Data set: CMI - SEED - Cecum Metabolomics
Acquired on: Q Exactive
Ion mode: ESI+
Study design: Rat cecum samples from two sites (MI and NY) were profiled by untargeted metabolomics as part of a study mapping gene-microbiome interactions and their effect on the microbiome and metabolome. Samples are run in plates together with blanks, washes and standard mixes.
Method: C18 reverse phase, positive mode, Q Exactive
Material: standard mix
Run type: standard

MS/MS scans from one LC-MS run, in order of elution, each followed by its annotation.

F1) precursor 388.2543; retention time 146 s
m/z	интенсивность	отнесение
64.9779	3.0
89.0598	100.0	C4H9O2+ (piece *CCOCCO)
126.9286	3.0
133.0858	50.6	C6H13O3+ (piece *CCOCCOCCO)
177.1121	19.8	C8H17O4+ (piece *CCOCCOCCOCCO)
208.7816	3.0
241.9894	3.3
371.2273	13.0	C16H35O9+ (loss of NH3)
Interpretation: Best structure, with high confidence: Octaethylene glycol, OCCOCCOCCOCCOCCOCCOCCOCCO (C16H34O9, [M+NH4]+). Class: Organooxygen compounds. Estimated probability 0.90.
Candidates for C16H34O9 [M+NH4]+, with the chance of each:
- 90% Octaethylene glycol, OCCOCCOCCOCCOCCOCCOCCOCCO
- 10% none of these

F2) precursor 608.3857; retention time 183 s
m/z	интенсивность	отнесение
73.0650	1.5	C4H9O+
87.0441	13.1	C4H7O2+
89.0598	100.0	C4H9O2+
90.0630	1.7
131.0701	3.9
133.0860	56.3	C6H13O3+
134.0889	1.6
175.0964	1.6
177.1123	11.5	C8H17O4+
388.3309	1.1
Interpretation: Formula C26H54O14, ion [M+NH4]+. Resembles HO-PEG13-OH (OCCOCCOCCOCCOCCOCCOCCOCCOCCOCCOCCOCCOCCO) but not peak for peak; possibly an isomer.

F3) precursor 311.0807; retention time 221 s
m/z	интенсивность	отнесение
68.0498	5.0
92.0494	5.6	C6H6N+
108.0444	39.5	C6H6NO+
154.0614	3.6	C6H8N3O2+ (loss of C6H7NO2S)
155.0690	5.7
156.0114	68.9	C6H6NO2S+ (loss of C6H9N3O2)
156.0769	88.3	C6H10N3O2+ (loss of C6H5NO2S)
157.0809	3.0
173.0586	3.1
218.0233	12.9	C6H8N3O4S+ (loss of C6H7N)
230.0798	3.4
236.0332	2.7
245.1033	18.3	C12H13N4O2+ (loss of H2O2S)
311.0805	100.0	C12H15N4O4S+ (precursor)
Interpretation: [M+H]+, C12H14N4O4S, COc1cc(NS(=O)(=O)c2ccc(N)cc2)nc(OC)n1, Sulfadimethoxine [level 2] The isomer Sulfadoxine (COc1ncnc(NS(=O)(=O)c2ccc(N)cc2)c1OC) fits about as well.

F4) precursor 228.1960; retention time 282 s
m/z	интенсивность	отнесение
55.0549	15.3	C4H7+ (loss of C9H19NO2)
81.0701	33.8	C6H9+ (loss of C7H17NO2)
83.0858	32.4	C6H11+ (loss of C7H15NO2)
95.0859	100.0	C7H11+ (loss of C6H15NO2)
108.0097	17.9
109.1016	75.8	C8H13+ (loss of C5H13NO2)
162.9931	16.2
175.1494	31.7
199.7764	16.2
205.0040	19.3
210.1858	22.9	C13H24NO+ (loss of H2O)
219.0300	17.3
Interpretation: The ion is C13H26NO2+. Estimated probability 1.00.

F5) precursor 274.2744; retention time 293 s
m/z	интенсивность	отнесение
65.0186	4.8
69.0703	6.2	C5H9+
74.0602	19.2	C3H8NO+
75.9924	4.5
81.0322	4.6
88.0760	7.7	C4H10NO+ (loss of C12H26O)
103.0350	4.6
112.0867	5.0
116.1067	6.0	C6H14NO+ (loss of C10H22O)
212.2367	8.7	C14H30N+ (loss of C2H6O2)
256.2632	42.0	C16H34NO+ (loss of H2O)
274.2743	100.0	C16H36NO2+ (precursor)
Interpretation: Ion C16H36NO2+, likely [M+H]+ of C16H35NO2; structure open. Estimated probability 0.95.
Candidates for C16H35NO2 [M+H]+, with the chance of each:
- 18% Lauryldiethanolamine, CCCCCCCCCCCCN(CCO)CCO
- 3% 1-(2-hydroxyethylamino)tetradecan-2-ol, CCCCCCCCCCCCC(O)CNCCO
- 79% none of these

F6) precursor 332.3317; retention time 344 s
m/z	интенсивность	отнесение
50.0567	2.6
58.0656	17.2	C3H8N+
88.0756	3.9
91.0542	38.8	C7H7+
101.0596	4.8
104.8552	3.4
119.0857	5.1	C9H11+
174.1843	3.8
210.8943	3.6
226.2164	14.9
240.2687	16.1	C16H34N+ (loss of C7H8)
332.3305	100.0	C23H42N+ (precursor)
Interpretation: Benzyl-dimethyl-tetradecylammonium, CCCCCCCCCCCCCC[N+](C)(C)Cc1ccccc1 or a close isomer (C23H42N, [M]+). Class: Benzene and substituted derivatives. Estimated probability 0.91.
Candidates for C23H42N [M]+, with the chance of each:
- 91% Benzyl-dimethyl-tetradecylammonium, CCCCCCCCCCCCCC[N+](C)(C)Cc1ccccc1
- 9% none of these

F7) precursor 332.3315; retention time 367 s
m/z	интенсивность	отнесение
58.0656	14.8	C3H8N+
91.0541	46.2	C7H7+
240.2687	23.9	C16H34N+ (loss of C7H8)
241.2693	3.1
270.2419	2.8
297.9100	2.6
332.3309	100.0	C23H42N+ (precursor)
Interpretation: Benzyl-dimethyl-tetradecylammonium, CCCCCCCCCCCCCC[N+](C)(C)Cc1ccccc1 or a close isomer (C23H42N, [M]+). Class: Benzene and substituted derivatives. Estimated probability 0.97.
Candidates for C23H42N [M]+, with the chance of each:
- 97% Benzyl-dimethyl-tetradecylammonium, CCCCCCCCCCCCCC[N+](C)(C)Cc1ccccc1
- 3% none of these

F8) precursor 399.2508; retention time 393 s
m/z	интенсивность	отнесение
55.0548	37.1	C4H7+
57.0703	93.9	C4H9+ (piece *CCCC)
59.0496	11.8	C3H7O+
83.0856	43.9	C6H11+
98.9841	17.8	H4O4P+
101.0962	47.8	C6H13O+ (piece *CCOCCCC)
143.0104	19.0	C2H8O5P+
199.0729	100.0	C6H16O5P+
243.0989	4.5	C8H20O6P+ (loss of C10H20O)
283.2631	5.8
296.2947	19.7
299.1607	39.6	C12H28O6P+ (piece *OP(=O)(OCCOCCCC)OCCOCCCC)
310.3101	5.1
311.2943	30.7
Interpretation: Best structure, with high confidence: Tri(butoxyethyl)phosphate, CCCCOCCOP(=O)(OCCOCCCC)OCCOCCCC (C18H39O7P, [M+H]+). Estimated probability 0.96.
Candidates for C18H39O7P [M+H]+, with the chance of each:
- 96% Tri(butoxyethyl)phosphate, CCCCOCCOP(=O)(OCCOCCCC)OCCOCCCC
- 4% none of these

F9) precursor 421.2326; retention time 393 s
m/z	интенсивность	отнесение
69.0450	3.5
146.9818	47.0	C2H5NaO4P+
192.0260	2.0
200.1697	1.7
203.0442	6.8	C6H13NaO4P+
221.0546	15.0	C6H15NaO5P+
251.7247	1.8
294.0591	1.8
321.1435	31.0	C12H27NaO6P+ (loss of C6H12O)
421.2321	100.0	C18H39NaO7P+ (precursor)
Interpretation: Ion C18H39NaO7P+, likely [M+Na]+ of C18H39O7P; structure open. Class: Organic phosphoric acids and derivatives. Estimated probability 1.00.
Candidates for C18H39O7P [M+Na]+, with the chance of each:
- 17% Tri(butoxyethyl)phosphate, CCCCOCCOP(=O)(OCCOCCCC)OCCOCCCC
- 83% none of these

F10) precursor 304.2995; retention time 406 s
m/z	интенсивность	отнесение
54.9753	2.5
58.0655	5.4	C3H8N+
91.0542	19.5	C7H7+
137.0261	3.3
146.1174	4.4
212.2372	6.6	C14H30N+ (loss of C7H8)
297.2752	3.1
304.3014	100.0	C21H38N+ (precursor)
Interpretation: Benzododecinium, CCCCCCCCCCCC[N+](C)(C)Cc1ccccc1 or a close isomer (C21H38N, [M]+). Class: Benzene and substituted derivatives. Estimated probability 0.93.
Candidates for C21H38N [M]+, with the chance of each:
- 93% Benzododecinium, CCCCCCCCCCCC[N+](C)(C)Cc1ccccc1
- 7% none of these

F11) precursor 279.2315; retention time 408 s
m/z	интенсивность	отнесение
57.0703	19.7	C4H9+
67.0546	71.7	C5H7+
69.0701	18.6	C5H9+
71.0858	12.0	C5H11+
81.0700	100.0	C6H9+ (loss of C12H22O2)
89.0598	9.6
95.0855	80.2	C7H11+ (loss of C11H20O2)
109.1013	64.8	C8H13+ (loss of C10H18O2)
121.1012	19.4	C9H13+ (loss of C9H18O2)
123.1169	11.0	C9H15+ (loss of C9H16O2)
135.1168	12.7	C10H15+ (loss of C8H16O2)
161.1331	10.0	C12H17+ (loss of C6H14O2)
257.0200	12.0
279.2322	66.5	C18H31O2+ (precursor)
Interpretation: The ion is C18H31O2+. Estimated probability 1.00.

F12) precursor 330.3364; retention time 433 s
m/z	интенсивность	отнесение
57.0704	3.5	C4H9+
71.0859	3.0	C5H11+
72.0448	9.0	C3H6NO+
88.0759	7.8	C4H10NO+
106.0865	4.0	C4H12NO2+
171.0141	3.2
240.2685	3.9	C16H34N+ (loss of C4H10O2)
268.2641	51.7	C17H34NO+ (loss of C3H10O)
268.2997	14.8	C18H38N+ (loss of C2H6O2)
269.2672	3.0
269.3009	2.2
302.3055	3.4	C18H40NO2+ (loss of C2H4)
312.3273	6.8	C20H42NO+ (loss of H2O)
330.3375	100.0	C20H44NO2+ (precursor)
Interpretation: The ion is C20H44NO2+. Estimated probability 0.98.
Candidates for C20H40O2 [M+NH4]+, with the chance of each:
- 19% eicosanoate, CCCCCCCCCCCCCCCCCCCC(=O)O
- 81% none of these

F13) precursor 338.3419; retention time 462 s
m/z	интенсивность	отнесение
57.0704	55.1	C4H9+
69.0702	82.6	C5H9+
71.0859	43.3	C5H11+
81.0700	56.6	C6H9+
83.0857	86.6	C6H11+
95.0856	56.2	C7H11+
97.1013	85.6	C7H13+
109.1013	37.4	C8H13+
111.0804	30.6	C7H11O+
111.1168	43.8	C8H15+
135.1166	40.4	C10H15+
303.3046	45.0	C22H39+ (loss of H2O + NH3)
321.3146	39.1	C22H41O+ (loss of NH3)
338.3420	100.0	C22H44NO+ (precursor)
Interpretation: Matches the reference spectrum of FA 22:1 amide: C22H43NO, ion [M+H]+. The chain is known only by its carbons and double bonds.

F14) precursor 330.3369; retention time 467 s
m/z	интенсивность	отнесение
57.0703	4.3	C4H9+
59.8909	2.4
76.0474	2.3
88.0757	6.5	C4H10NO+
106.0860	4.2	C4H12NO2+
171.0143	11.0
177.0697	2.9
264.8714	2.7
268.2637	25.1	C17H34NO+ (loss of C3H10O)
268.2983	19.3
274.9207	2.6
302.3067	3.2
312.3253	4.3	C20H42NO+ (loss of H2O)
330.3378	100.0	C20H44NO2+ (precursor)
Interpretation: The ion is C20H44NO2+. Estimated probability 0.98.
Candidates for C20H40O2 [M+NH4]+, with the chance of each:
- 19% eicosanoate, CCCCCCCCCCCCCCCCCCCC(=O)O
- 81% none of these

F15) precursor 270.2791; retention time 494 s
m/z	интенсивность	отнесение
57.0704	33.0	C4H9+
64.9398	2.0
71.0858	23.4	C5H11+ (loss of C12H25NO)
78.0293	2.1
85.1013	11.1	C6H13+ (loss of C11H23NO)
148.9774	3.3
270.2793	100.0	C17H36NO+ (precursor)
Interpretation: The ion is C17H36NO+. Estimated probability 1.00.

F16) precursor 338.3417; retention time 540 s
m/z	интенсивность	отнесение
55.0547	32.6	C4H7+
57.0704	70.2	C4H9+
69.0702	91.7	C5H9+
71.0858	49.0	C5H11+
81.0700	53.8	C6H9+
83.0856	100.0	C6H11+
95.0855	59.2	C7H11+
97.1012	88.4	C7H13+
109.1012	34.5	C8H13+
111.1168	39.0	C8H15+
121.1011	37.6	C9H13+
135.1167	43.8	C10H15+
303.3040	32.8	C22H39+ (loss of H2O + NH3)
338.3415	88.4	C22H44NO+ (precursor)
Interpretation: Lipid FA 22:1 amide (C22H43NO, [M+H]+), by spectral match.

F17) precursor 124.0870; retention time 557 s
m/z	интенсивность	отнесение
64.9276	2.5
82.0653	0.6	C5H8N+ (loss of CH2N2)
83.0605	5.8	C4H7N2+ (loss of C2H3N)
84.0446	2.5
84.0557	1.2	C3H6N3+ (loss of C3H4)
107.0603	2.3	C6H7N2+ (loss of NH3)
124.0870	100.0	C6H10N3+ (precursor)
Interpretation: The ion is C6H10N3+. Estimated probability 1.00.

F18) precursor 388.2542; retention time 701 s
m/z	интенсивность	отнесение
87.0441	5.6	C4H7O2+
89.0598	100.0	C4H9O2+
91.0546	1.9
133.0859	66.9	C6H13O3+
174.8323	1.4
177.1120	17.2	C8H17O4+
179.0266	1.5
282.2787	2.2
283.1748	2.3
283.2521	1.7
371.2281	15.7	C16H35O9+ (loss of NH3)
Interpretation: Octaethylene glycol, OCCOCCOCCOCCOCCOCCOCCOCCO or a close isomer (C16H34O9, [M+NH4]+). Estimated probability 0.92.
Candidates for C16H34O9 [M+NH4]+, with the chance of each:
- 45% Octaethylene glycol, OCCOCCOCCOCCOCCOCCOCCOCCO
- 55% none of these

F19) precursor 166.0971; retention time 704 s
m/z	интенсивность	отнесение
83.0605	13.7	C4H7N2+ (loss of C4H5NO)
84.0445	3.9
107.0602	3.8
108.0444	3.6
115.9639	7.0
123.0918	6.2	C7H11N2+ (loss of HNCO)
124.0869	100.0	C6H10N3+ (loss of C2H2O)
125.0709	13.6	C6H9N2O+ (loss of C2H3N)
125.0821	15.8
126.0662	4.5	C5H8N3O+ (loss of C3H4)
142.9670	14.0
148.0868	13.8	C8H10N3+ (loss of H2O)
149.0711	38.1	C8H9N2O+ (loss of NH3)
166.0973	70.0	C8H12N3O+ (precursor)
Interpretation: Ion C8H12N3O+, likely [M+H]+ of C8H11N3O; structure open. Estimated probability 0.85.
Candidates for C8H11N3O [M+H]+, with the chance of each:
- 8% N-(2,5-dimethylpyrimidin-4-yl)acetamide, CC(=O)Nc1nc(C)ncc1C (in silico)
- 4% N-(4,6-dimethylpyrimidin-2-yl)acetamide, CC(=O)Nc1nc(C)cc(C)n1
- 88% none of these

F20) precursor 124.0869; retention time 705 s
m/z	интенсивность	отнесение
64.9276	3.8
82.0652	1.7	C5H8N+ (loss of CH2N2)
83.0605	6.3	C4H7N2+ (loss of C2H3N)
84.0445	3.6
84.0556	2.3	C3H6N3+ (loss of C3H4)
97.0759	0.5	C5H9N2+ (loss of HCN)
105.9537	0.8
107.0603	3.1	C6H7N2+ (loss of NH3)
124.0869	100.0	C6H10N3+ (precursor)
Interpretation: The ion is C6H10N3+. Estimated probability 1.00.

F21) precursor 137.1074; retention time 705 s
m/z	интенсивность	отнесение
68.0497	1.6	C4H6N+ (loss of C4H7N)
69.0450	1.9	C3H5N2+ (loss of C5H8)
94.0652	1.0	C6H8N+ (loss of C2H5N)
95.0604	4.1	C5H7N2+ (loss of C3H6)
96.0443	2.2
96.0808	2.0	C6H10N+ (loss of C2H3N)
97.0760	1.1	C5H9N2+ (loss of C3H4)
109.0762	3.6	C6H9N2+ (loss of C2H4)
110.0604	1.4
110.0712	2.4
119.0603	2.5
120.0808	1.4	C8H10N+ (loss of NH3)
122.0838	3.2	C7H10N2+•
137.1072	100.0	C8H13N2+ (precursor)
Interpretation: The ion is C8H13N2+. Class: Diazines. Estimated probability 1.00.
